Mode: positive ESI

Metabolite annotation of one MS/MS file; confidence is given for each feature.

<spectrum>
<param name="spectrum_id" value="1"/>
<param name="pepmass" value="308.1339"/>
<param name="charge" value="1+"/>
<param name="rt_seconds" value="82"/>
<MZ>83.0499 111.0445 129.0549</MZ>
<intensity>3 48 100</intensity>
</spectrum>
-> Ion formula C12H22NO8+; adduct and structure open.
Assigned peaks: m/z 111.0445 C6H7O2+; m/z 129.0549 C6H9O3+

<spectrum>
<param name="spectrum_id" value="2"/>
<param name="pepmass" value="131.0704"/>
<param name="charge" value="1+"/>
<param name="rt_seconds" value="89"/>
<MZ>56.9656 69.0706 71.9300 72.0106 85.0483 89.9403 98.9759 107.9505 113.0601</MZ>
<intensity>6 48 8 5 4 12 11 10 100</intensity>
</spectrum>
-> C6H11O3+; most likely C6H10O3 as [M+H]+. No structure assigned.
Ranked candidates for C6H10O3 [M+H]+: Mevalolactone, CC1(O)CCOC(=O)C1, p=0.48; other, p=0.52
Assigned peaks: m/z 69.0706 C5H9+; m/z 113.0601 C6H9O2+

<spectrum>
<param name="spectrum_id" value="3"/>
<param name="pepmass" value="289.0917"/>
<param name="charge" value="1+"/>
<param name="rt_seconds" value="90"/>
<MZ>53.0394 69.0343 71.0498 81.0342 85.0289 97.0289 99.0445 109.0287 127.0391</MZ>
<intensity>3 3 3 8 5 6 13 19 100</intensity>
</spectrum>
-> Ion formula C12H17O8+; adduct and structure open.
Assigned peaks: m/z 81.0342 C5H5O+; m/z 85.0289 C4H5O2+; m/z 97.0289 C5H5O2+; m/z 99.0445 C5H7O2+; m/z 109.0287 C6H5O2+; m/z 127.0391 C6H7O3+

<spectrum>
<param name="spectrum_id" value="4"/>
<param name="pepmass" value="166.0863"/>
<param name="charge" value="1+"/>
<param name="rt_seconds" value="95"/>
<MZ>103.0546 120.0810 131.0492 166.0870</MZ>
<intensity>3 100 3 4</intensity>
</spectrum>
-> Phenylalanine, NC(Cc1ccccc1)C(=O)O; C9H11NO2, [M+H]+. No standard was run. Class: Carboxylic acids and derivatives.
Ranked candidates for C9H11NO2 [M+H]+: Phenylalanine, NC(Cc1ccccc1)C(=O)O, p=0.94; other, p=0.06
Assigned peaks: m/z 120.0810 C8H10N+ phenylalanine immonium; m/z 166.0870 precursor

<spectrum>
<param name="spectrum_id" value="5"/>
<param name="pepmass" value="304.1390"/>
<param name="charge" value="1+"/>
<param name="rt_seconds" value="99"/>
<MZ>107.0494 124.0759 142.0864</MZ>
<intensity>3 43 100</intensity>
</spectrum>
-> Ion formula C13H22NO7+; adduct and structure open.
Assigned peaks: m/z 124.0759 C7H10NO+; m/z 142.0864 C7H12NO2+

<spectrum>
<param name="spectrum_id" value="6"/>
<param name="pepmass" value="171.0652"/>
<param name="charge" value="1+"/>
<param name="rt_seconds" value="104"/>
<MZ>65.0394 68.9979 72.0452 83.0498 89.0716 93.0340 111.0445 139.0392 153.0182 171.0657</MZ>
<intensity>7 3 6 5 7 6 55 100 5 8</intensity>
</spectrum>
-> C8H11O4+; most likely C8H10O4 as [M+H]+. No structure assigned.
Assigned peaks: m/z 65.0394 C5H5+; m/z 83.0498 C5H7O+; m/z 93.0340 C6H5O+; m/z 111.0445 C6H7O2+; m/z 139.0392 C7H7O3+; m/z 171.0657 precursor

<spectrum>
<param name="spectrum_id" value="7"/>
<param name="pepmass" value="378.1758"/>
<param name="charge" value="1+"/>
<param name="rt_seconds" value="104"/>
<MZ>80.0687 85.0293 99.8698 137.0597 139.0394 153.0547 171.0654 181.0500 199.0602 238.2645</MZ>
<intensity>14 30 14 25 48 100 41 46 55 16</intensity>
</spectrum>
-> Ion formula C16H28NO9+; adduct and structure open.
Assigned peaks: m/z 85.0293 C4H5O2+; m/z 137.0597 C8H9O2+; m/z 139.0394 C7H7O3+; m/z 153.0547 C8H9O3+; m/z 171.0654 C8H11O4+; m/z 181.0500 C9H9O4+; m/z 199.0602 C9H11O5+

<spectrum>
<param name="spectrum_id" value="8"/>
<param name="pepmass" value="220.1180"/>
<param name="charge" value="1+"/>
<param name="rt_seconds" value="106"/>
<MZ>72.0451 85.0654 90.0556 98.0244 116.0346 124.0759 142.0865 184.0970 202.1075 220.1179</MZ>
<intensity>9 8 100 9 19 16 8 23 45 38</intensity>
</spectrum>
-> Neutral formula C9H17NO5 ([M+H]+); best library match pantothenic acid, SMILES C(O)(C(=O)NCCC(=O)O)C(C)(C)CO.
Assigned peaks: m/z 72.0451 C3H6NO+; m/z 85.0654 C5H9O+; m/z 90.0556 C3H8NO2+; m/z 98.0244 C4H4NO2+; m/z 116.0346 C4H6NO3+ (piece *C(=O)NCCC(=O)O); m/z 124.0759 C7H10NO+; m/z 142.0865 C7H12NO2+; m/z 184.0970 C9H14NO3+; m/z 202.1075 C9H16NO4+; m/z 220.1179 precursor

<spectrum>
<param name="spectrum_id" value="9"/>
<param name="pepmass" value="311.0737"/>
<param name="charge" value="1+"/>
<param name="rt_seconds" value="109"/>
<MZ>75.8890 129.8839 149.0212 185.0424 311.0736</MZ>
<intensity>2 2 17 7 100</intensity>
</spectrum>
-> C12H16NaO8+; most likely C12H16O8 as [M+Na]+. No structure assigned.
Ranked candidates for C12H16O8 [M+Na]+: Cc1occc(=O)c1OC1OC(CO)C(O)C(O)C1O, p=0.35; Glucosylisomaltol, CC(=O)c1occc1OC1OC(CO)C(O)C(O)C1O, p=0.12; 4-(beta-d-glucopyranosyloxy)-6-methyl-2h-pyran-2-one, Cc1cc(OC2OC(CO)C(O)C(O)C2O)cc(=O)o1, p=0.07; other, p=0.46
Assigned peaks: m/z 149.0212 C6H6NaO3+; m/z 185.0424 C6H10NaO5+; m/z 311.0736 precursor

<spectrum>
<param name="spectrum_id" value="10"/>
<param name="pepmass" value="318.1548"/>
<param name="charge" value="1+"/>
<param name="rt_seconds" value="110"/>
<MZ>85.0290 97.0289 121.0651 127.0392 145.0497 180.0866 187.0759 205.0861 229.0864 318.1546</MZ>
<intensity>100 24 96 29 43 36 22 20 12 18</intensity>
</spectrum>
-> Ion formula C14H24NO7+; adduct and structure open. Class: Organooxygen compounds.
Assigned peaks: m/z 85.0290 C4H5O2+; m/z 97.0289 C5H5O2+; m/z 121.0651 C8H9O+; m/z 127.0392 C6H7O3+; m/z 145.0497 C6H9O4+; m/z 180.0866 C6H14NO5+; m/z 187.0759 C12H11O2+; m/z 205.0861 C12H13O3+; m/z 229.0864 C14H13O3+; m/z 318.1546 precursor

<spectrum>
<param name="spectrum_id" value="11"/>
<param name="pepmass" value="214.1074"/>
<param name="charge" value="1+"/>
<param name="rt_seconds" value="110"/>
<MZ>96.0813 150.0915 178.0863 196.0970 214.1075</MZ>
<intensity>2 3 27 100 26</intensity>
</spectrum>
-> C10H16NO4+; most likely C10H15NO4 as [M+H]+. No structure assigned.
Assigned peaks: m/z 178.0863 C10H12NO2+; m/z 196.0970 C10H14NO3+; m/z 214.1075 precursor

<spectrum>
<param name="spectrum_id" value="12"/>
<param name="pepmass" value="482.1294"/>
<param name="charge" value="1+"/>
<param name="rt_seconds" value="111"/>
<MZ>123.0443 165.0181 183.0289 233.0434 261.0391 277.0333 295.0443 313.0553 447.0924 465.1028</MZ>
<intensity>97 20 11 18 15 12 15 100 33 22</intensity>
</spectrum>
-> C21H24NO12+; most likely C21H20O12 as [M+NH4]+. No structure assigned. Class: Flavonoids.
Assigned peaks: m/z 123.0443 C7H7O2+; m/z 165.0181 C8H5O4+; m/z 183.0289 C8H7O5+; m/z 261.0391 C13H9O6+; m/z 313.0553 C13H13O9+; m/z 447.0924 C21H19O11+; m/z 465.1028 C21H21O12+

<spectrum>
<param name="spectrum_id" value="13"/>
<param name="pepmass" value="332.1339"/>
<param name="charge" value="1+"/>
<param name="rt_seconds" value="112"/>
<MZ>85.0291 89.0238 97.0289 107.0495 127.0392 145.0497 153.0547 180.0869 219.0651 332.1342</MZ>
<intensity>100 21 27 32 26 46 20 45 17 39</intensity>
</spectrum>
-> Ion formula C14H22NO8+; adduct and structure open. Class: Organooxygen compounds.
Assigned peaks: m/z 85.0291 C4H5O2+; m/z 89.0238 C3H5O3+; m/z 97.0289 C5H5O2+; m/z 107.0495 C7H7O+; m/z 127.0392 C6H7O3+; m/z 145.0497 C6H9O4+; m/z 153.0547 C8H9O3+; m/z 180.0869 C6H14NO5+; m/z 219.0651 C12H11O4+; m/z 332.1342 precursor

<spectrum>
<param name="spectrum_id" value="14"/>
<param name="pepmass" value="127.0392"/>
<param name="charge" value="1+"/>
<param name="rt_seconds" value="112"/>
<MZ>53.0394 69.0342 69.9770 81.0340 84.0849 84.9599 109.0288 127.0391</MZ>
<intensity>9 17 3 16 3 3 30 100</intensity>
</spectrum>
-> Ion formula C6H7O3+; adduct and structure open. Class: Phenols.
Assigned peaks: m/z 53.0394 C4H5+; m/z 69.0342 C4H5O+; m/z 81.0340 C5H5O+; m/z 109.0288 C6H5O2+; m/z 127.0391 precursor

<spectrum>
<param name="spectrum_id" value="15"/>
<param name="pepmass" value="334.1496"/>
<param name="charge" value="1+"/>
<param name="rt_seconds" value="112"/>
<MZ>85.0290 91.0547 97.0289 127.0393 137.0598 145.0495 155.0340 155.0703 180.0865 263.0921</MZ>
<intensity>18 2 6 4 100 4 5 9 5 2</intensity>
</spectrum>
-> Putatively 2-Hydroxy-4-(2-hydroxyethyl)phenyl-beta-D-glucopyranoside (C14H20O8, [M+NH4]+): OCCc1ccc(OC2OC(CO)C(O)C(O)C2O)c(O)c1 Stereochemistry is not determined.
Assigned peaks: m/z 85.0290 C4H5O2+; m/z 127.0393 C6H7O3+; m/z 137.0598 C8H9O2+; m/z 145.0495 C6H9O4+; m/z 155.0703 C8H11O3+; m/z 180.0865 C6H14NO5+; m/z 263.0921 C14H15O5+

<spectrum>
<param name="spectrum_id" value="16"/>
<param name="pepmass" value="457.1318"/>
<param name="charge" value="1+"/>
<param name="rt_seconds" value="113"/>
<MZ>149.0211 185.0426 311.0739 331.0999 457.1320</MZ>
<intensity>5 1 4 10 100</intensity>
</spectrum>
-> C18H26NaO12+; most likely C18H26O12 as [M+Na]+. No structure assigned. Class: Organooxygen compounds.
Ranked candidates for C18H26O12 [M+Na]+: Cc1occc(=O)c1OC1OC(COC2OC(C)C(O)C(O)C2O)C(O)C(O)C1O (in silico), p=0.12; other, p=0.88
Assigned peaks: m/z 149.0211 C6H6NaO3+; m/z 185.0426 C6H10NaO5+; m/z 311.0739 C12H16NaO8+; m/z 331.0999 C12H20NaO9+; m/z 457.1320 precursor

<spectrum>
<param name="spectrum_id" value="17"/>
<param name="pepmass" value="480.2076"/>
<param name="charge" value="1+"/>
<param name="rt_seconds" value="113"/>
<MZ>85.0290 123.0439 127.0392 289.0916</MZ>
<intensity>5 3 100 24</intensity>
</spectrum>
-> Ion formula C20H34NO12+; adduct and structure open.
Assigned peaks: m/z 85.0290 C4H5O2+; m/z 127.0392 C6H7O3+

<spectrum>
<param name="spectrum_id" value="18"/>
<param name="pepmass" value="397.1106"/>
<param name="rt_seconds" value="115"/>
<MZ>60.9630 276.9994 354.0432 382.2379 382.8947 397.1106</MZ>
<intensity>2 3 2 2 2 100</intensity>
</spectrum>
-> Unknown.

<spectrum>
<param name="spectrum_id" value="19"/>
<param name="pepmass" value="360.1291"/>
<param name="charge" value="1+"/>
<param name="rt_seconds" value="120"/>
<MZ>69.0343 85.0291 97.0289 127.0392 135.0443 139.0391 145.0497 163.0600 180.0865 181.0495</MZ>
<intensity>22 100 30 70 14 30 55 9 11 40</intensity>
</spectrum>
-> C15H22NO9+; most likely C15H18O9 as [M+NH4]+. No structure assigned.
Assigned peaks: m/z 69.0343 C4H5O+; m/z 85.0291 C4H5O2+; m/z 97.0289 C5H5O2+; m/z 127.0392 C6H7O3+; m/z 135.0443 C8H7O2+; m/z 139.0391 C7H7O3+; m/z 145.0497 C6H9O4+; m/z 163.0600 C6H11O5+; m/z 180.0865 C6H14NO5+; m/z 181.0495 C9H9O4+

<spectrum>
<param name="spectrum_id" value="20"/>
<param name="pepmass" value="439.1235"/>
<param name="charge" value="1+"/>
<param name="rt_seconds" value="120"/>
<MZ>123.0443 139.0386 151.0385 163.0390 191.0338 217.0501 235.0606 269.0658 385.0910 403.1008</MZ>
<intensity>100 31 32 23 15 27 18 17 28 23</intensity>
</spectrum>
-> C20H23O11+; most likely C20H22O11 as [M+H]+. No structure assigned.
Assigned peaks: m/z 123.0443 C7H7O2+; m/z 139.0386 C7H7O3+; m/z 151.0385 C8H7O3+; m/z 163.0390 C9H7O3+; m/z 191.0338 C10H7O4+; m/z 217.0501 C12H9O4+; m/z 235.0606 C12H11O5+; m/z 269.0658 C12H13O7+

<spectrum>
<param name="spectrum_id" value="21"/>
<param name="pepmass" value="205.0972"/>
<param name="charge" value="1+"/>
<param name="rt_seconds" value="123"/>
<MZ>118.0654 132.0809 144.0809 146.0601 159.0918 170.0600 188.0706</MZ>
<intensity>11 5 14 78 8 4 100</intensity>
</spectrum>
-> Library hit: Tryptophan; C11H12N2O2; [M+H]+; NC(Cc1c[nH]c2ccccc12)C(=O)O. Could also be O=C(O)CNCc1c[nH]c2ccccc12. (Organoheterocyclic compounds > Indoles and derivatives).
Assigned peaks: m/z 118.0654 C8H8N+; m/z 132.0809 C9H10N+; m/z 144.0809 C10H10N+; m/z 146.0601 C9H8NO+; m/z 159.0918 C10H11N2+; m/z 170.0600 C11H8NO+; m/z 188.0706 C11H10NO2+

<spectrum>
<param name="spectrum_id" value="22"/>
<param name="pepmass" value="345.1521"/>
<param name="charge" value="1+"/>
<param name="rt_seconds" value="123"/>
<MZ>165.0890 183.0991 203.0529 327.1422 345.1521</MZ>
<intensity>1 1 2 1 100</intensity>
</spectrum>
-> C14H26NaO8+; most likely C14H26O8 as [M+Na]+. No structure assigned.
Assigned peaks: m/z 165.0890 C8H14NaO2+; m/z 183.0991 C8H16NaO3+; m/z 203.0529 C6H12NaO6+; m/z 327.1422 C14H24NaO7+; m/z 345.1521 precursor

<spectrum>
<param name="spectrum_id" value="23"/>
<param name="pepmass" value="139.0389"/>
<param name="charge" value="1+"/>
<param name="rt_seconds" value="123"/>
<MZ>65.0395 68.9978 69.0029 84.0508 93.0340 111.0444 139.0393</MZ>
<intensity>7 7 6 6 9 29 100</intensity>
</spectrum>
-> C7H7O3+; most likely C7H6O3 as [M+H]+. No structure assigned.
Ranked candidates for C7H6O3 [M+H]+: 3,4-Dihydroxybenzaldehyde, O=Cc1ccc(O)c(O)c1, p=0.44; 2,5-Dihydroxybenzaldehyde, O=Cc1cc(O)ccc1O, p=0.04; 2,3-Dihydroxybenzaldehyde, O=Cc1cccc(O)c1O, p=0.04; 5,6-dihydro-4H-cyclopenta[c]furan-1,3-dione, O=C1OC(=O)C2=C1CCC2, p=0.04; other, p=0.44
Assigned peaks: m/z 65.0395 C5H5+; m/z 68.9978 C3HO2+; m/z 93.0340 C6H5O+; m/z 111.0444 C6H7O2+; m/z 139.0393 precursor

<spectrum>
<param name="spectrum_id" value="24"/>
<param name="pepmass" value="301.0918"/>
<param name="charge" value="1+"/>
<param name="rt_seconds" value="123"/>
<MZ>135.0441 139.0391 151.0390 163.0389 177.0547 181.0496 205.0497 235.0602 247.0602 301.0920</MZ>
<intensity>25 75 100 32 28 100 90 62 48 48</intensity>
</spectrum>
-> Ion formula C13H17O8+; adduct and structure open.
Assigned peaks: m/z 135.0441 C8H7O2+; m/z 139.0391 C7H7O3+; m/z 151.0390 C8H7O3+; m/z 163.0389 C9H7O3+; m/z 177.0547 C10H9O3+; m/z 181.0496 C9H9O4+; m/z 205.0497 C11H9O4+; m/z 235.0602 C12H11O5+; m/z 247.0602 C13H11O5+; m/z 301.0920 precursor

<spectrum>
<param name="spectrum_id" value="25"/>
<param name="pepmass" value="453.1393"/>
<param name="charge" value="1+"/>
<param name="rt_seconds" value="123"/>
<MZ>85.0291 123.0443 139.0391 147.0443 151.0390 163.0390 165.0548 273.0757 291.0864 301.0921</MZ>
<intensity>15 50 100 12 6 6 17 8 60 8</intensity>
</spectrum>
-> C21H25O11+; most likely C21H24O11 as [M+H]+. No structure assigned. Class: Flavonoids.
Ranked candidates for C21H24O11 [M+H]+: Catechin 7-O-glucopyranoside, OCC1OC(Oc2cc(O)c3c(c2)OC(c2ccc(O)c(O)c2)C(O)C3)C(O)C(O)C1O, p=0.50; Catechin-5-O-glucoside, OCC1OC(Oc2cc(O)cc3c2CC(O)C(c2ccc(O)c(O)c2)O3)C(O)C(O)C1O, p=0.17; Catechin 4'-O-glucopyranoside, OCC1OC(Oc2ccc(C3Oc4cc(O)cc(O)c4CC3O)cc2O)C(O)C(O)C1O, p=0.07; Catechin 3'-glucoside, OCC1OC(Oc2cc(C3Oc4cc(O)cc(O)c4CC3O)ccc2O)C(O)C(O)C1O, p=0.05; other, p=0.21
Assigned peaks: m/z 85.0291 C4H5O2+; m/z 123.0443 C7H7O2+; m/z 139.0391 C7H7O3+; m/z 147.0443 C9H7O2+; m/z 151.0390 C8H7O3+; m/z 163.0390 C9H7O3+; m/z 165.0548 C9H9O3+; m/z 273.0757 C15H13O5+; m/z 291.0864 C15H15O6+; m/z 301.0921 C13H17O8+

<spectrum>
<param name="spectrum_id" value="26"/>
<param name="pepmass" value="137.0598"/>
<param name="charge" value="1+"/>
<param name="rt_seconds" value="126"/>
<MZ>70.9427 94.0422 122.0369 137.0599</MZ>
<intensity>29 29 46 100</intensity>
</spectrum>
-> Ion formula C8H9O2+; adduct and structure open. May be an in-source fragment.
Assigned peaks: m/z 94.0422 C6H6O+•; m/z 122.0369 C7H6O2+•; m/z 137.0599 precursor

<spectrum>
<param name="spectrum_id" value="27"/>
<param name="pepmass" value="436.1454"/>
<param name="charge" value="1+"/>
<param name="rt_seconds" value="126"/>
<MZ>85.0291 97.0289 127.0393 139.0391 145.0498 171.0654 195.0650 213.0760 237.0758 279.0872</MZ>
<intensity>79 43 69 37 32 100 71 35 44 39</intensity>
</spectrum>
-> C17H26NO12+; most likely C17H22O12 as [M+NH4]+. No structure assigned.
Ranked candidates for C17H22O12 [M+NH4]+: COc1cc(OC2OC(COC(=O)CC(=O)O)C(O)C(O)C2O)cc(OC)c1O (in silico), p=0.20; other, p=0.80
Assigned peaks: m/z 85.0291 C4H5O2+; m/z 97.0289 C5H5O2+; m/z 127.0393 C6H7O3+; m/z 139.0391 C7H7O3+; m/z 145.0498 C6H9O4+; m/z 171.0654 C8H11O4+; m/z 195.0650 C10H11O4+; m/z 213.0760 C10H13O5+; m/z 237.0758 C12H13O5+; m/z 279.0872 C14H15O6+

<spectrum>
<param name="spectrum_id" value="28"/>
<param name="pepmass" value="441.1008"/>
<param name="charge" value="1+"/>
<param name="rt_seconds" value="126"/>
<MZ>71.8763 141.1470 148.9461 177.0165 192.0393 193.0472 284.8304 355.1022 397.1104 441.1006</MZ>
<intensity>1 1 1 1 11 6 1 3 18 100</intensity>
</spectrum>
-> C17H22NaO12+; most likely C17H22O12 as [M+Na]+. No structure assigned. Class: Organooxygen compounds.
Ranked candidates for C17H22O12 [M+Na]+: COc1cc(O)cc(OC)c1OC1OC(COC(=O)CC(=O)O)C(O)C(O)C1O (in silico), p=0.13; COc1cc(OC2OC(COC(=O)CC(=O)O)C(O)C(O)C2O)cc(OC)c1O (in silico), p=0.11; other, p=0.76
Assigned peaks: m/z 177.0165 C7H6NaO4+; m/z 192.0393 C8H9NaO4+•; m/z 193.0472 C8H10NaO4+; m/z 397.1104 C16H22NaO10+; m/z 441.1006 precursor

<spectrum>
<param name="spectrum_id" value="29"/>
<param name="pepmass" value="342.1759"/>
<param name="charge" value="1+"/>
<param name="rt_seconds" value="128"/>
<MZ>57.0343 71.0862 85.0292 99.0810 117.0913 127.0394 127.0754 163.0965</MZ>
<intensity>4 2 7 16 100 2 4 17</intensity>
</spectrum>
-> C13H28NO9+; most likely C13H24O9 as [M+NH4]+. No structure assigned. Class: Fatty Acyls.
Assigned peaks: m/z 85.0292 C4H5O2+; m/z 99.0810 C6H11O+; m/z 117.0913 C6H13O2+; m/z 127.0754 C7H11O2+; m/z 163.0965 C7H15O4+

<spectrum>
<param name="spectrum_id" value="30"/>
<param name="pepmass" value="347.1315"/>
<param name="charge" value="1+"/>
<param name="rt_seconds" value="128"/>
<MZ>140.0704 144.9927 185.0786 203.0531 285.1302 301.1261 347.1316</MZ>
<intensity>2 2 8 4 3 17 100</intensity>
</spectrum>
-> C13H24NaO9+; most likely C13H24O9 as [M+Na]+. No structure assigned.
Ranked candidates for C13H24O9 [M+Na]+: O=C(O)C(O)CCCCCOC1OC(CO)C(O)C(O)C1O (in silico), p=0.11; other, p=0.89
Assigned peaks: m/z 185.0786 C7H14NaO4+; m/z 203.0531 C6H12NaO6+; m/z 301.1261 C12H22NaO7+; m/z 347.1316 precursor

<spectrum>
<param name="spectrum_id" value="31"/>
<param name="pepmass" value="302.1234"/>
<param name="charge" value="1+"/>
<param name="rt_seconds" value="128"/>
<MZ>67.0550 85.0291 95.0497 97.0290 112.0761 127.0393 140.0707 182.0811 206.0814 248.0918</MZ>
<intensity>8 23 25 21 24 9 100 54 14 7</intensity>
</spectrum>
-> Ion formula C13H20NO7+; adduct and structure open.
Assigned peaks: m/z 67.0550 C5H7+; m/z 85.0291 C4H5O2+; m/z 95.0497 C6H7O+; m/z 97.0290 C5H5O2+; m/z 112.0761 C6H10NO+; m/z 127.0393 C6H7O3+; m/z 140.0707 C7H10NO2+; m/z 182.0811 C9H12NO3+; m/z 206.0814 C11H12NO3+; m/z 248.0918 C13H14NO4+

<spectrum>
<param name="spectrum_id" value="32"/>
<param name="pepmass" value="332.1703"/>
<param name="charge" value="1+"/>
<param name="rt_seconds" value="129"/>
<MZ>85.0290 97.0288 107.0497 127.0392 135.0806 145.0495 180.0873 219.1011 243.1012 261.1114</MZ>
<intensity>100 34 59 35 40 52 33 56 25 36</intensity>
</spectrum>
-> Ion formula C15H26NO7+; adduct and structure open.
Assigned peaks: m/z 85.0290 C4H5O2+; m/z 97.0288 C5H5O2+; m/z 107.0497 C7H7O+; m/z 127.0392 C6H7O3+; m/z 135.0806 C9H11O+; m/z 145.0495 C6H9O4+; m/z 180.0873 C6H14NO5+

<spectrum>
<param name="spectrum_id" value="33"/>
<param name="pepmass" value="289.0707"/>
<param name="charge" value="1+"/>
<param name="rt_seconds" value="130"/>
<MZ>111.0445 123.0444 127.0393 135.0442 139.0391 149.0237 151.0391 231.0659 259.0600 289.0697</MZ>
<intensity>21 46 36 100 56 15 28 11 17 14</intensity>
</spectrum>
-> Ion formula C15H13O6+; adduct and structure open.
Assigned peaks: m/z 111.0445 C6H7O2+; m/z 123.0444 C7H7O2+; m/z 127.0393 C6H7O3+; m/z 135.0442 C8H7O2+; m/z 139.0391 C7H7O3+; m/z 149.0237 C8H5O3+; m/z 151.0391 C8H7O3+; m/z 231.0659 C13H11O4+; m/z 259.0600 C14H11O5+; m/z 289.0697 precursor

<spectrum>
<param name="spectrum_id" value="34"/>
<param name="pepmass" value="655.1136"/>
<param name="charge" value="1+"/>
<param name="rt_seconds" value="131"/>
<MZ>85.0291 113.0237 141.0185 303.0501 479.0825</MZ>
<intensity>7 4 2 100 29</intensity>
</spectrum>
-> C27H27O19+; most likely C27H26O19 as [M+H]+. No structure assigned. Class: Flavonoids.
Assigned peaks: m/z 85.0291 C4H5O2+; m/z 303.0501 C15H11O7+; m/z 479.0825 C21H19O13+

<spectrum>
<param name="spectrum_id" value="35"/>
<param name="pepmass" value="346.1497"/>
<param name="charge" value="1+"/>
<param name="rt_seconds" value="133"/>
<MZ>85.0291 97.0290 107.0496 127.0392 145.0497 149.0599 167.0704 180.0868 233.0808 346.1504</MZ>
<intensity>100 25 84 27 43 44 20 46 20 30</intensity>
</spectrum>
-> Ion formula C15H24NO8+; adduct and structure open.
Assigned peaks: m/z 85.0291 C4H5O2+; m/z 97.0290 C5H5O2+; m/z 107.0496 C7H7O+; m/z 127.0392 C6H7O3+; m/z 145.0497 C6H9O4+; m/z 149.0599 C9H9O2+; m/z 167.0704 C9H11O3+; m/z 180.0868 C6H14NO5+; m/z 233.0808 C13H13O4+; m/z 346.1504 precursor

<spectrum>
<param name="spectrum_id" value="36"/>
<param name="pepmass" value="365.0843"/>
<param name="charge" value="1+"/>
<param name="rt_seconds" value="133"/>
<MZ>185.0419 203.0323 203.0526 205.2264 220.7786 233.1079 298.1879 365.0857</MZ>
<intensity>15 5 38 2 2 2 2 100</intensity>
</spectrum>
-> Ion formula C15H18NaO9+; adduct and structure open.
Ranked candidates for C15H18O9 [M+Na]+: Caffeic acid hexoside, O=C(C=Cc1ccc(O)c(O)c1)OC1OC(CO)C(O)C(O)C1O, p=0.11; Caffeic acid 3-glucoside, O=C(O)C=Cc1ccc(O)c(OC2OC(CO)C(O)C(O)C2O)c1, p=0.05; other, p=0.84
Assigned peaks: m/z 185.0419 C6H10NaO5+; m/z 203.0323 C9H8NaO4+; m/z 203.0526 C6H12NaO6+; m/z 365.0857 precursor

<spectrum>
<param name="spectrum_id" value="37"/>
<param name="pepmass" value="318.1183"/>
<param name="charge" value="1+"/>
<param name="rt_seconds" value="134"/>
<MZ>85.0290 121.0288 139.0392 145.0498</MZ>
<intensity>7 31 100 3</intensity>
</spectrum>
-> Ion formula C13H20NO8+; adduct and structure open.
Assigned peaks: m/z 85.0290 C4H5O2+; m/z 121.0288 C7H5O2+; m/z 139.0392 C7H7O3+

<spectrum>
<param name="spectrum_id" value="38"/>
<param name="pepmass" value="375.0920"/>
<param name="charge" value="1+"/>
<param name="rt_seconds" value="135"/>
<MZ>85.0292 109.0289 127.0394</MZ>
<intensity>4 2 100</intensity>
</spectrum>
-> Ion formula C15H19O11+; adduct and structure open.
Assigned peaks: m/z 127.0394 C6H7O3+
